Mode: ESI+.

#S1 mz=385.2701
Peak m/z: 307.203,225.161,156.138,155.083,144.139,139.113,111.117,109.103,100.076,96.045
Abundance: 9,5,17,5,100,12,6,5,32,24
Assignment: Ion C20H37N2O5+, likely [M+H]+ of C20H36N2O5; structure open. (p = 0.73). Observed at 7.0 min.
Peak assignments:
- 307.203: C17H27N2O3+ (C3H10O2 lost)
- 225.161: C12H21N2O2+
- 156.138: C9H18NO+
- 155.083: C7H11N2O2+
- 144.139: C8H18NO+
- 139.113: C9H15O+
- 111.117: C8H15+
- 100.076: C5H10NO+
- 96.045: C5H6NO+

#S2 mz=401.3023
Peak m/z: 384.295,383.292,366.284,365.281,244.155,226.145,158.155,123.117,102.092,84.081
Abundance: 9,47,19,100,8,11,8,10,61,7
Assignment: Ion C21H41N2O5+, likely [M+H]+ of C21H40N2O5; structure open. (p = 0.78). Observed at 7.0 min.
Peak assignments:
- 383.292: C21H39N2O4+ (H2O lost)
- 365.281: C21H37N2O3+ (2 H2O lost)
- 244.155: C12H22NO4+
- 226.145: C12H20NO3+
- 158.155: C9H20NO+
- 123.117: C9H15+
- 102.092: C5H12NO+
- 84.081: C5H10N+

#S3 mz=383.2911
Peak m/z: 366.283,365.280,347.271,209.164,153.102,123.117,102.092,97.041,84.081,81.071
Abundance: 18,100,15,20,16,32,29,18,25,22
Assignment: Composition C21H39N2O4+; not identified further. (p = 0.99). Observed at 7.0 min.
Peak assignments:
- 365.280: C21H37N2O3+ (H2O lost)
- 347.271: C21H35N2O2+ (2 H2O lost)
- 153.102: C8H13N2O+
- 123.117: C9H15+
- 102.092: C5H12NO+
- 97.041: C4H5N2O+
- 84.081: C5H10N+
- 81.071: C6H9+

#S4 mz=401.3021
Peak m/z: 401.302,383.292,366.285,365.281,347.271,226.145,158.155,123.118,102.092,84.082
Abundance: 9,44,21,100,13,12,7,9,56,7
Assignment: Ion C21H41N2O5+, likely [M+H]+ of C21H40N2O5; structure open. (p = 0.78). Observed at 7.0 min.
Peak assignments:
- 401.302: C21H41N2O5+ (precursor)
- 383.292: C21H39N2O4+ (H2O lost)
- 365.281: C21H37N2O3+ (2 H2O lost)
- 347.271: C21H35N2O2+ (3 H2O lost)
- 226.145: C12H20NO3+
- 158.155: C9H20NO+
- 123.118: C9H15+
- 102.092: C5H12NO+
- 84.082: C5H10N+

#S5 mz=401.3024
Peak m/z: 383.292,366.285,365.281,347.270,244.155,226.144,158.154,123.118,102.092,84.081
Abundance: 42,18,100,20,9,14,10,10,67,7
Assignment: Ion C21H41N2O5+, likely [M+H]+ of C21H40N2O5; structure open. (p = 0.78). Observed at 7.0 min.
Peak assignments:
- 383.292: C21H39N2O4+ (H2O lost)
- 365.281: C21H37N2O3+ (2 H2O lost)
- 347.270: C21H35N2O2+ (3 H2O lost)
- 244.155: C12H22NO4+
- 226.144: C12H20NO3+
- 158.154: C9H20NO+
- 123.118: C9H15+
- 102.092: C5H12NO+
- 84.081: C5H10N+

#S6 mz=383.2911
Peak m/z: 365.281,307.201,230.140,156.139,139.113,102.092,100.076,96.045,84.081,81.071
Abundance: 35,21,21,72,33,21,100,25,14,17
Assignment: Composition C21H39N2O4+; not identified further. (p = 0.99). Observed at 7.0 min.
Peak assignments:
- 365.281: C21H37N2O3+ (H2O lost)
- 230.140: C11H20NO4+
- 156.139: C9H18NO+
- 139.113: C9H15O+
- 102.092: C5H12NO+
- 100.076: C5H10NO+
- 96.045: C5H6NO+
- 84.081: C5H10N+
- 81.071: C6H9+

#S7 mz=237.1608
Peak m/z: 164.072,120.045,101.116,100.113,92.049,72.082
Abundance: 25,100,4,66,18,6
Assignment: [M+H]+, C13H20N2O2, CCN(CC)CCOC(=O)c1ccc(N)cc1, Procaine [level 2]. Observed at 7.0 min.
Peak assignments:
- 164.072: C9H10NO2+ (C4H11N lost)
- 120.045: C7H6NO+
- 100.113: C6H14N+
- 92.049: C6H6N+
- 72.082: C4H10N+

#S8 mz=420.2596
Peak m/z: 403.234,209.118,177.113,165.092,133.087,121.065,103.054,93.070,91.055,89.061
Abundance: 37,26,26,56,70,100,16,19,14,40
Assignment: Composition C20H38NO8+; not identified further. (p = 1.00). Observed at 7.0 min.
Peak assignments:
- 403.234: C20H35O8+ (NH3 lost)
- 209.118: C12H17O3+
- 177.113: C8H17O4+
- 165.092: C10H13O2+
- 133.087: C6H13O3+
- 121.065: C8H9O+
- 103.054: C8H7+
- 93.070: C7H9+
- 91.055: C7H7+
- 89.061: C4H9O2+

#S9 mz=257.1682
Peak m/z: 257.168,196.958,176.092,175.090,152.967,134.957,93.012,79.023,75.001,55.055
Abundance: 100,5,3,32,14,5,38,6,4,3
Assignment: Unknown. Observed at 7.1 min.

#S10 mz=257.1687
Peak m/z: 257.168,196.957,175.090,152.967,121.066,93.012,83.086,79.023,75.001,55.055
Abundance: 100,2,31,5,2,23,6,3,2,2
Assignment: Ion C13H25N2OS+, likely [M+H]+ of C13H24N2OS; structure open. (p = 0.96). Observed at 7.1 min.
Peak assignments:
- 257.168: C13H25N2OS+ (precursor)
- 175.090: C7H15N2OS+ (C6H10 lost)
- 121.066: C8H9O+
- 83.086: C6H11+
- 55.055: C4H7+

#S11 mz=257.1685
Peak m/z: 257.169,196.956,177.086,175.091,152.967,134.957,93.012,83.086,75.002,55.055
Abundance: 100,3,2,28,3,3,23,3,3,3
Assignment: Ion C13H25N2OS+, likely [M+H]+ of C13H24N2OS; structure open. (p = 0.96). Observed at 7.1 min.
Peak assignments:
- 257.169: C13H25N2OS+ (precursor)
- 175.091: C7H15N2OS+ (C6H10 lost)
- 83.086: C6H11+
- 55.055: C4H7+

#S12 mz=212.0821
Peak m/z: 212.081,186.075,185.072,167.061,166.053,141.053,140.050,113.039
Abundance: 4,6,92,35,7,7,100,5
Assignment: Ion C12H10N3O+, likely [M+H]+ of C12H9N3O; structure open. (p = 1.00). Observed at 7.1 min.
Chance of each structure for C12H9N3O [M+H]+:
- 9H-Pyrido[3,4-b]indole-1-carboxamide, NC(=O)c1nccc2c1[nH]c1ccccc12: 0.32
- 9H-pyrido[3,4-b]indole-3-carboxamide, NC(=O)c1cc2c(cn1)[nH]c1ccccc12: 0.11
- 1H-indeno[1,2-b]pyrazine-2-carboxamide, NC(=O)c1cnc2c3ccccc3cc-2[nH]1: 0.05
- other: 0.52
Peak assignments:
- 212.081: C12H10N3O+ (precursor)
- 185.072: C11H9N2O+ (HCN lost)
- 167.061: C11H7N2+ (CH3NO lost)
- 140.050: C10H6N+ (C2H4N2O lost)
- 113.039: C9H5+ (C3H5N3O lost)

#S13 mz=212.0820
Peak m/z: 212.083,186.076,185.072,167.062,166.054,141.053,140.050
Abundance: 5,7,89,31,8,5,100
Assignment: Ion C12H10N3O+, likely [M+H]+ of C12H9N3O; structure open. (p = 1.00). Observed at 7.1 min.
Chance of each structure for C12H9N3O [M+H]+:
- 9H-Pyrido[3,4-b]indole-1-carboxamide, NC(=O)c1nccc2c1[nH]c1ccccc12: 0.32
- 9H-pyrido[3,4-b]indole-3-carboxamide, NC(=O)c1cc2c(cn1)[nH]c1ccccc12: 0.11
- 1H-indeno[1,2-b]pyrazine-2-carboxamide, NC(=O)c1cnc2c3ccccc3cc-2[nH]1: 0.05
- other: 0.52
Peak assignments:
- 212.083: C12H10N3O+ (precursor)
- 185.072: C11H9N2O+ (HCN lost)
- 167.062: C11H7N2+ (CH3NO lost)
- 140.050: C10H6N+ (C2H4N2O lost)

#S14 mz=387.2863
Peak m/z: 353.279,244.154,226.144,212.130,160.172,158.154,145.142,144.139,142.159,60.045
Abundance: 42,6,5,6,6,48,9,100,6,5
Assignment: Ion C20H39N2O5+, likely [M+H]+ of C20H38N2O5; structure open. Likely class: Carboxylic acids and derivatives. (p = 0.94). Observed at 7.1 min.
Peak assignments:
- 244.154: C12H22NO4+
- 226.144: C12H20NO3+
- 212.130: C11H18NO3+
- 158.154: C9H20NO+
- 144.139: C8H18NO+
- 142.159: C9H20N+
- 60.045: C2H6NO+

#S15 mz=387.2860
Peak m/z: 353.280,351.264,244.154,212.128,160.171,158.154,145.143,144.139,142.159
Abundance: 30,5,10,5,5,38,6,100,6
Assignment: Ion C20H39N2O5+, likely [M+H]+ of C20H38N2O5; structure open. (p = 0.94). Observed at 7.1 min.
Peak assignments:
- 244.154: C12H22NO4+
- 212.128: C11H18NO3+
- 160.171: C9H22NO+
- 158.154: C9H20NO+
- 144.139: C8H18NO+

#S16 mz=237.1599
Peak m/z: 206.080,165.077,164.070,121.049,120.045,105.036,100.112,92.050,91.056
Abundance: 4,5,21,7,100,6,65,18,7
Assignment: C13H20N2O2, seen as [M+H]+. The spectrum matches Procaine, CCN(CC)CCOC(=O)c1ccc(N)cc1 (MSI level 2). Observed at 7.2 min.
Peak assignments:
- 164.070: C9H10NO2+ (C4H11N lost)
- 120.045: C7H6NO+
- 100.112: C6H14N+
- 92.050: C6H6N+

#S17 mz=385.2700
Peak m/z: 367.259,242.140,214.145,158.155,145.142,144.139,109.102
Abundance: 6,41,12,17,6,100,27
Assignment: Ion C20H37N2O5+, likely [M+H]+ of C20H36N2O5; structure open. (p = 0.96). Observed at 7.2 min.
Peak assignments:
- 367.259: C20H35N2O4+ (H2O lost)
- 242.140: C12H20NO4+
- 214.145: C11H20NO3+
- 158.155: C9H20NO+
- 144.139: C8H18NO+
- 109.102: C8H13+

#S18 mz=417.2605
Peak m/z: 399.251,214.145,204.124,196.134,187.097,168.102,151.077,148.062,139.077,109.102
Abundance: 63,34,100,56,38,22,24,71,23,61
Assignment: Ion C20H37N2O7+, likely [M+H]+ of C20H36N2O7; structure open. (p = 0.95). Observed at 7.2 min.
Peak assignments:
- 399.251: C20H35N2O6+ (H2O lost)
- 214.145: C11H20NO3+
- 204.124: C9H18NO4+
- 196.134: C11H18NO2+
- 187.097: C9H15O4+
- 168.102: C9H14NO2+
- 151.077: C9H11O2+
- 148.062: C5H10NO4+
- 139.077: C8H11O2+
- 109.102: C8H13+

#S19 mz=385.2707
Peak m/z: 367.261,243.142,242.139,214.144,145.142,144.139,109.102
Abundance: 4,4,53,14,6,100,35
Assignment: Ion C20H37N2O5+, likely [M+H]+ of C20H36N2O5; structure open. (p = 0.97). Observed at 7.2 min.
Peak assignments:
- 367.261: C20H35N2O4+ (H2O lost)
- 242.139: C12H20NO4+
- 214.144: C11H20NO3+
- 144.139: C8H18NO+
- 109.102: C8H13+

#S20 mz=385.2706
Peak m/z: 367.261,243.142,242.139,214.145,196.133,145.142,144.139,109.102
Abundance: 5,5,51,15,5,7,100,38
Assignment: Ion C20H37N2O5+, likely [M+H]+ of C20H36N2O5; structure open. (p = 0.97). Observed at 7.2 min.
Peak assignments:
- 367.261: C20H35N2O4+ (H2O lost)
- 242.139: C12H20NO4+
- 214.145: C11H20NO3+
- 196.133: C11H18NO2+
- 144.139: C8H18NO+
- 109.102: C8H13+

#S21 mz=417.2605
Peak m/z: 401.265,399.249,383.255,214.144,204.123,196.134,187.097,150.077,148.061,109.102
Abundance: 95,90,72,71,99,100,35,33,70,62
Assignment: Ion C20H37N2O7+, likely [M+H]+ of C20H36N2O7; structure open. Likely class: Carboxylic acids and derivatives. (p = 0.95). Observed at 7.2 min.
Peak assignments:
- 399.249: C20H35N2O6+ (H2O lost)
- 214.144: C11H20NO3+
- 204.123: C9H18NO4+
- 196.134: C11H18NO2+
- 187.097: C9H15O4+
- 150.077: C5H12NO4+
- 148.061: C5H10NO4+
- 109.102: C8H13+

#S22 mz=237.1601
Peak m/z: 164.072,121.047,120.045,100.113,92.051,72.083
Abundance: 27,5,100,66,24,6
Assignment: Putatively Procaine (C13H20N2O2, [M+H]+): Nc1ccc(C(=O)OCCN(CC)CC)cc1. Observed at 7.2 min.
Peak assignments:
- 164.072: C9H10NO2+ (C4H11N lost)
- 120.045: C7H6NO+
- 100.113: C6H14N+
- 92.051: C6H6N+

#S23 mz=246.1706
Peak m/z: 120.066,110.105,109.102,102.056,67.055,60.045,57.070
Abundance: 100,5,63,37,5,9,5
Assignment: Composition C12H24NO4+; not identified further. (p = 1.00). Observed at 7.2 min.
Peak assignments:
- 120.066: C4H10NO3+
- 109.102: C8H13+
- 102.056: C4H8NO2+
- 67.055: C5H7+
- 60.045: C2H6NO+
- 57.070: C4H9+

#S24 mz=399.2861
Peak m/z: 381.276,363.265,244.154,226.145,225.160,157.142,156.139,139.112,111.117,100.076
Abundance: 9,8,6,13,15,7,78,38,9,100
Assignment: Composition C21H39N2O5+; not identified further. (p = 0.97). Observed at 7.3 min.
Peak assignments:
- 381.276: C21H37N2O4+ (H2O lost)
- 363.265: C21H35N2O3+ (2 H2O lost)
- 244.154: C12H22NO4+
- 226.145: C12H20NO3+
- 225.160: C12H21N2O2+
- 156.139: C9H18NO+
- 139.112: C9H15O+
- 111.117: C8H15+
- 100.076: C5H10NO+

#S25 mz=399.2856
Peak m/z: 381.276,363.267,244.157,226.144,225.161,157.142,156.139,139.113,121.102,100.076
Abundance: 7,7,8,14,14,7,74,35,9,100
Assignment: Composition C21H39N2O5+; not identified further. (p = 0.97). Observed at 7.3 min.
Peak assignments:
- 381.276: C21H37N2O4+ (H2O lost)
- 363.267: C21H35N2O3+ (2 H2O lost)
- 226.144: C12H20NO3+
- 225.161: C12H21N2O2+
- 156.139: C9H18NO+
- 139.113: C9H15O+
- 121.102: C9H13+
- 100.076: C5H10NO+

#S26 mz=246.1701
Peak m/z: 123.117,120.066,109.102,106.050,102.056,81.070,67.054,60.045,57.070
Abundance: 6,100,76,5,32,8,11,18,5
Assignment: Composition C12H24NO4+; not identified further. (p = 1.00). Observed at 7.3 min.
Peak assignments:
- 123.117: C9H15+
- 120.066: C4H10NO3+
- 109.102: C8H13+
- 106.050: C3H8NO3+
- 102.056: C4H8NO2+
- 81.070: C6H9+
- 67.054: C5H7+
- 60.045: C2H6NO+
- 57.070: C4H9+

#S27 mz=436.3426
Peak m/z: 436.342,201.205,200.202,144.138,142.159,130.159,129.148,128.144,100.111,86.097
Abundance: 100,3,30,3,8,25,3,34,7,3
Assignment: Ion formula probably C26H46NO4+. (p = 0.67). Observed at 7.3 min.
Peak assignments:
- 436.342: C26H46NO4+ (precursor)
- 200.202: C12H26NO+
- 144.138: C8H18NO+
- 142.159: C9H20N+
- 130.159: C8H20N+
- 128.144: C8H18N+
- 86.097: C5H12N+

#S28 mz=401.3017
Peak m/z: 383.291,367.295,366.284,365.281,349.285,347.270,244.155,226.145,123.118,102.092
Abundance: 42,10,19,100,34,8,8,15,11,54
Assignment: Ion C21H41N2O5+, likely [M+H]+ of C21H40N2O5; structure open. (p = 0.77). Observed at 7.3 min.
Peak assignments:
- 383.291: C21H39N2O4+ (H2O lost)
- 365.281: C21H37N2O3+ (2 H2O lost)
- 347.270: C21H35N2O2+ (3 H2O lost)
- 244.155: C12H22NO4+
- 226.145: C12H20NO3+
- 123.118: C9H15+
- 102.092: C5H12NO+

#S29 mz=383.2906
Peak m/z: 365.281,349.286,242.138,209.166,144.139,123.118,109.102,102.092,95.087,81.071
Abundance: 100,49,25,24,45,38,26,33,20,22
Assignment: Composition C21H39N2O4+; not identified further. (p = 0.98). Observed at 7.3 min.
Peak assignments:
- 365.281: C21H37N2O3+ (H2O lost)
- 242.138: C12H20NO4+
- 209.166: C12H21N2O+
- 144.139: C8H18NO+
- 123.118: C9H15+
- 109.102: C8H13+
- 102.092: C5H12NO+
- 95.087: C7H11+
- 81.071: C6H9+

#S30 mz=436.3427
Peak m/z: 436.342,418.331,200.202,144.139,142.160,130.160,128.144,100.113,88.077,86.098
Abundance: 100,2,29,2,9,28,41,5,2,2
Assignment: Ion formula probably C26H46NO4+. (p = 0.67). Observed at 7.3 min.
Peak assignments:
- 436.342: C26H46NO4+ (precursor)
- 418.331: C26H44NO3+ (H2O lost)
- 200.202: C12H26NO+
- 144.139: C8H18NO+
- 142.160: C9H20N+
- 130.160: C8H20N+
- 128.144: C8H18N+
- 100.113: C6H14N+
- 86.098: C5H12N+

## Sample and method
Species: Streptomyces sp. BRA-346
Mass spectrometer: ESI-qQTOF Impact II
Study design: Streptomyces sp. BRA-346 was cultured in A1 medium with or without chemical elicitors to induce epoxyketone peptide production. Crude ethyl acetate extracts and 50% methanol C8 fractions were compared by UPLC-MS/MS and molecular networking.
Treatment: no elicitor (control)
Medium: A1 medium
Dataset: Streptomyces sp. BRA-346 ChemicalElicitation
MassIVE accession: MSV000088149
